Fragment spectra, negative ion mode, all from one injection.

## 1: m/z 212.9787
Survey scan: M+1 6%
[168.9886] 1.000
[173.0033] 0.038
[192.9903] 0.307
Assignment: C4HF7O2, seen as [M-H]-; assigned to PFBA, O=C(O)C(F)(F)C(F)(F)C(F)(F)F. Observed at 8.3 min. Collision energy 30.
Annotated peaks: m/z 168.9886 C3F7-
Possible structures for C4HF7O2 [M-H]- (probability): PFBA, O=C(O)C(F)(F)C(F)(F)C(F)(F)F, p=95% | none of these, p=5%

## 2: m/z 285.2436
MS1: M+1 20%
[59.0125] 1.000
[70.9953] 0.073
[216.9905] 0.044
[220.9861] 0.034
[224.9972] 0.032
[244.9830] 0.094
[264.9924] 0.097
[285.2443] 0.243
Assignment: The ion is C17H33O3-. Observed at 17.8 min. Collision energy 30.
Annotated peaks: m/z 285.2443 C17H33O3- precursor | m/z 59.0125 C2H3O2-

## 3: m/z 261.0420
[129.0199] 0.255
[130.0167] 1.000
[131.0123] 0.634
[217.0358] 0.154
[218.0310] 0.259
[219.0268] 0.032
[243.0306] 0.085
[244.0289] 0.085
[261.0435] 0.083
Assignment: Unassigned. Observed at 15.5 min. Collision energy 30.

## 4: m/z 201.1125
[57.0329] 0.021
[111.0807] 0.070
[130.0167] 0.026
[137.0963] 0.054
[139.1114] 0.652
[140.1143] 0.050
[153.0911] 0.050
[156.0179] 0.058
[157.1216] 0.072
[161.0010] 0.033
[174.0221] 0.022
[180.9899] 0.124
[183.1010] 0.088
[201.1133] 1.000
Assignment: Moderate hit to Sebacic acid, O=C(O)CCCCCCCCC(=O)O; C10H18O4 as [M-H]-. The formula is firmer than the structure. In shorthand, FA 10:1;O2. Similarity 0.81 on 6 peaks. Observed at 11.0 min. Collision energy 30.
Annotated peaks: m/z 201.1133 C10H17O4- precursor | m/z 183.1010 C10H15O3- | m/z 157.1216 C9H17O2- | m/z 139.1114 C9H15O- | m/z 137.0963 C9H13O- | m/z 111.0807 C7H11O-

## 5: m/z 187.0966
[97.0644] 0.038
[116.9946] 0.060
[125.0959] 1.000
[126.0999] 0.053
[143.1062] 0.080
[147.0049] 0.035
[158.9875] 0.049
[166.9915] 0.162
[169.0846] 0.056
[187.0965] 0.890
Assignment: C9H15O4-; most likely C9H16O4 as [M-H]-. No structure assigned. Observed at 9.9 min. Collision energy 30.
Annotated peaks: m/z 187.0965 C9H15O4- precursor | m/z 169.0846 C9H13O3- | m/z 143.1062 C8H15O2- | m/z 125.0959 C8H13O-
Possible structures for C9H16O4 [M-H]- (probability): Azelaic acid, O=C(O)CCCCCCCC(=O)O, p=32% | Aspinonene, CC(O)C=CC(O)(CO)C1OC1C, p=3% | none of these, p=65%

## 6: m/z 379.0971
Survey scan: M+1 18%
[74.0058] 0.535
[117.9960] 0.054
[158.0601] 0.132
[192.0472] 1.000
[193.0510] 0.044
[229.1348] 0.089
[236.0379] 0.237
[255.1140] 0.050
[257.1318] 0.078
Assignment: C17H19N2O6S-; most likely C17H20N2O6S as [M-H]-. No structure assigned. Observed at 9.0 min. Collision energy 30.
Annotated peaks: m/z 192.0472 C10H10NOS- | m/z 158.0601 C10H8NO- | m/z 117.9960 C3H4NO2S- | m/z 74.0058 C2H4NS-
Possible structures for C17H20N2O6S [M-H]- (probability): CC1(C)SC(C(NC(=O)Cc2ccccc2)C(=O)O)N(C=O)C1C(=O)O, p=16% | CC1(C)SC2C(NC(=O)C(C(=O)O)c3ccccc3)C(O)N2C1C(=O)O, p=12% | CC1(C)SC(C(C=O)NC(=O)C(C(=O)O)c2ccccc2)NC1C(=O)O, p=5% | CC1(NC(=O)Cc2ccccc2)SC(C)(C)C(C(=O)O)(C(=O)O)N1C=O, p=5% | none of these, p=62%

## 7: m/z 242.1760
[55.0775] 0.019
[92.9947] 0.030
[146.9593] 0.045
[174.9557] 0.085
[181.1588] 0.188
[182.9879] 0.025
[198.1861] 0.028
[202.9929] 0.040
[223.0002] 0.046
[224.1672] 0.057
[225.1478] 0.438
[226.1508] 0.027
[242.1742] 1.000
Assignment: C13H24NO3-; most likely C13H25NO3 as [M-H]-. No structure assigned. Observed at 13.9 min. Collision energy 30.
Annotated peaks: m/z 242.1742 C13H24NO3- precursor | m/z 225.1478 C13H21O3- | m/z 181.1588 C12H21O-
Possible structures for C13H25NO3 [M-H]- (probability): 13-amino-13-oxotridecanoic acid, NC(=O)CCCCCCCCCCCC(=O)O (in silico), p=18% | none of these, p=82%

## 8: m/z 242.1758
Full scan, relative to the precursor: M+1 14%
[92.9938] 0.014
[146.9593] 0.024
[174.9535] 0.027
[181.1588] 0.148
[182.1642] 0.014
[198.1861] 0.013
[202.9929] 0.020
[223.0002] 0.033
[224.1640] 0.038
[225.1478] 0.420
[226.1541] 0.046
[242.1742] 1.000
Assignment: C13H24NO3-; most likely C13H25NO3 as [M-H]-. No structure assigned. Likely class: Fatty Acyls. Observed at 13.2 min. Collision energy 30.
Annotated peaks: m/z 242.1742 C13H24NO3- precursor | m/z 225.1478 C13H21O3- | m/z 224.1640 C13H22NO2- | m/z 181.1588 C12H21O-
Possible structures for C13H25NO3 [M-H]- (probability): 13-amino-13-oxotridecanoic acid, NC(=O)CCCCCCCCCCCC(=O)O (in silico), p=18% | none of these, p=82%

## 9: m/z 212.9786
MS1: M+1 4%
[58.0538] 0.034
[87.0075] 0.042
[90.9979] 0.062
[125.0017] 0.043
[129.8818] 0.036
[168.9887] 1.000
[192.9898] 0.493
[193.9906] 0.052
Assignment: C4HF7O2, seen as [M-H]-; assigned to PFBA, O=C(O)C(F)(F)C(F)(F)C(F)(F)F. Observed at 8.6 min. Collision energy 30.
Annotated peaks: m/z 168.9887 C3F7-
Possible structures for C4HF7O2 [M-H]- (probability): PFBA, O=C(O)C(F)(F)C(F)(F)C(F)(F)F, p=93% | none of these, p=7%

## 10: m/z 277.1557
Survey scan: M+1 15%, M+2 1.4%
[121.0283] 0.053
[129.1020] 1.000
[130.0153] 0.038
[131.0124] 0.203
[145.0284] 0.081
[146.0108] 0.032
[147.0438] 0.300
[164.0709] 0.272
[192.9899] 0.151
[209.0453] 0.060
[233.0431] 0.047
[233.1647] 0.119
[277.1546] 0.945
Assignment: The ion is C15H21N2O3-. Observed at 8.0 min. Collision energy 30.
Annotated peaks: m/z 277.1546 C15H21N2O3- precursor | m/z 233.1647 C14H21N2O- | m/z 164.0709 C9H10NO2- | m/z 147.0438 C9H7O2- | m/z 145.0284 C9H5O2- | m/z 129.1020 C6H13N2O- | m/z 121.0283 C7H5O2-

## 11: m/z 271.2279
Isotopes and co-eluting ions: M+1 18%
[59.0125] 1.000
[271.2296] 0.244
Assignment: The ion is C16H31O3-. Observed at 17.3 min. Collision energy 30.
Annotated peaks: m/z 59.0125 C2H3O2-

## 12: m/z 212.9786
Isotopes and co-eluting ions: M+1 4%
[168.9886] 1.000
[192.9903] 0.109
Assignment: C4HF7O2, seen as [M-H]-; assigned to PFBA, O=C(O)C(F)(F)C(F)(F)C(F)(F)F. Observed at 7.8 min. Collision energy 30.
Annotated peaks: m/z 168.9886 C3F7-
Possible structures for C4HF7O2 [M-H]- (probability): PFBA, O=C(O)C(F)(F)C(F)(F)C(F)(F)F, p=95% | none of these, p=5%

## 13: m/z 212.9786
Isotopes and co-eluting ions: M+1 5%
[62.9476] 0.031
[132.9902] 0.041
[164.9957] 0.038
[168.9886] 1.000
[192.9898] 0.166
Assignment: C4HF7O2, seen as [M-H]-; assigned to PFBA, O=C(O)C(F)(F)C(F)(F)C(F)(F)F. Observed at 8.1 min. Collision energy 30.
Annotated peaks: m/z 168.9886 C3F7-
Possible structures for C4HF7O2 [M-H]- (probability): PFBA, O=C(O)C(F)(F)C(F)(F)C(F)(F)F, p=94% | none of these, p=6%

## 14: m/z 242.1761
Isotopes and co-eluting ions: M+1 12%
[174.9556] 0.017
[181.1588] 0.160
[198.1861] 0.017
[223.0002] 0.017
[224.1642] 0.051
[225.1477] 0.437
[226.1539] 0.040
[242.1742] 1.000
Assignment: C13H24NO3-; most likely C13H25NO3 as [M-H]-. No structure assigned. Likely class: Fatty Acyls. Observed at 12.8 min. Collision energy 30.
Annotated peaks: m/z 242.1742 C13H24NO3- precursor | m/z 225.1477 C13H21O3- | m/z 224.1642 C13H22NO2- | m/z 181.1588 C12H21O-
Possible structures for C13H25NO3 [M-H]- (probability): 13-amino-13-oxotridecanoic acid, NC(=O)CCCCCCCCCCCC(=O)O (in silico), p=17% | none of these, p=83%

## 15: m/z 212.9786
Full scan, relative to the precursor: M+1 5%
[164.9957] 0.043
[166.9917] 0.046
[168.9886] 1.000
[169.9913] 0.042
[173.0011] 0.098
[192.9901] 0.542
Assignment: C4HF7O2, seen as [M-H]-; assigned to PFBA, O=C(O)C(F)(F)C(F)(F)C(F)(F)F. Observed at 8.8 min. Collision energy 30.
Annotated peaks: m/z 168.9886 C3F7-
Possible structures for C4HF7O2 [M-H]- (probability): PFBA, O=C(O)C(F)(F)C(F)(F)C(F)(F)F, p=95% | none of these, p=5%

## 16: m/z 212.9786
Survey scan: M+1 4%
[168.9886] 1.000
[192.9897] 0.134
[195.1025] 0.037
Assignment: C4HF7O2, seen as [M-H]-; assigned to PFBA, O=C(O)C(F)(F)C(F)(F)C(F)(F)F. Observed at 7.9 min. Collision energy 30.
Annotated peaks: m/z 168.9886 C3F7-
Possible structures for C4HF7O2 [M-H]- (probability): PFBA, O=C(O)C(F)(F)C(F)(F)C(F)(F)F, p=94% | none of these, p=6%

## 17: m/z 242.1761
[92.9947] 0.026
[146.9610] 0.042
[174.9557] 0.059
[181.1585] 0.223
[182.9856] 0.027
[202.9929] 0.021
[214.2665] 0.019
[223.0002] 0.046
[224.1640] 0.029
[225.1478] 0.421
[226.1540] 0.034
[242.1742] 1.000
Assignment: C13H24NO3-; most likely C13H25NO3 as [M-H]-. No structure assigned. Observed at 13.7 min. Collision energy 30.
Annotated peaks: m/z 242.1742 C13H24NO3- precursor | m/z 225.1478 C13H21O3- | m/z 224.1640 C13H22NO2- | m/z 181.1585 C12H21O-
Possible structures for C13H25NO3 [M-H]- (probability): 13-amino-13-oxotridecanoic acid, NC(=O)CCCCCCCCCCCC(=O)O (in silico), p=18% | none of these, p=82%

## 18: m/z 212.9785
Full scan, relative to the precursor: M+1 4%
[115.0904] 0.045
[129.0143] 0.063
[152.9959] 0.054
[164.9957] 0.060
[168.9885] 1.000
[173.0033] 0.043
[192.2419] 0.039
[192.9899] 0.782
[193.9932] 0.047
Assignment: C4HF7O2, seen as [M-H]-; assigned to PFBA, O=C(O)C(F)(F)C(F)(F)C(F)(F)F. Observed at 9.0 min. Collision energy 30.
Annotated peaks: m/z 168.9885 C3F7-
Possible structures for C4HF7O2 [M-H]- (probability): PFBA, O=C(O)C(F)(F)C(F)(F)C(F)(F)F, p=94% | none of these, p=6%

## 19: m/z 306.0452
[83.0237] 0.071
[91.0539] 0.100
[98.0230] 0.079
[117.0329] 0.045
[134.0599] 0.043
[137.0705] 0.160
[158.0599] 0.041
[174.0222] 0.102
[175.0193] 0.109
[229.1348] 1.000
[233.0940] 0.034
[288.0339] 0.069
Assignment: No annotation. Observed at 9.5 min. Collision energy 30.

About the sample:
Species: Homo sapiens
Acquired on: Agilent 6545 QTOF
Extract: 80% methanol
Strain: MDA-MB-231
Material: breast cancer cells
Genotype: KDM2B knockdown (shKDM2B)
Run details: chromatography: Reversed phase; Agilent InfityLab Poroshell 120 SB-C18 (100 x 2.1mm, 2.7um)
Data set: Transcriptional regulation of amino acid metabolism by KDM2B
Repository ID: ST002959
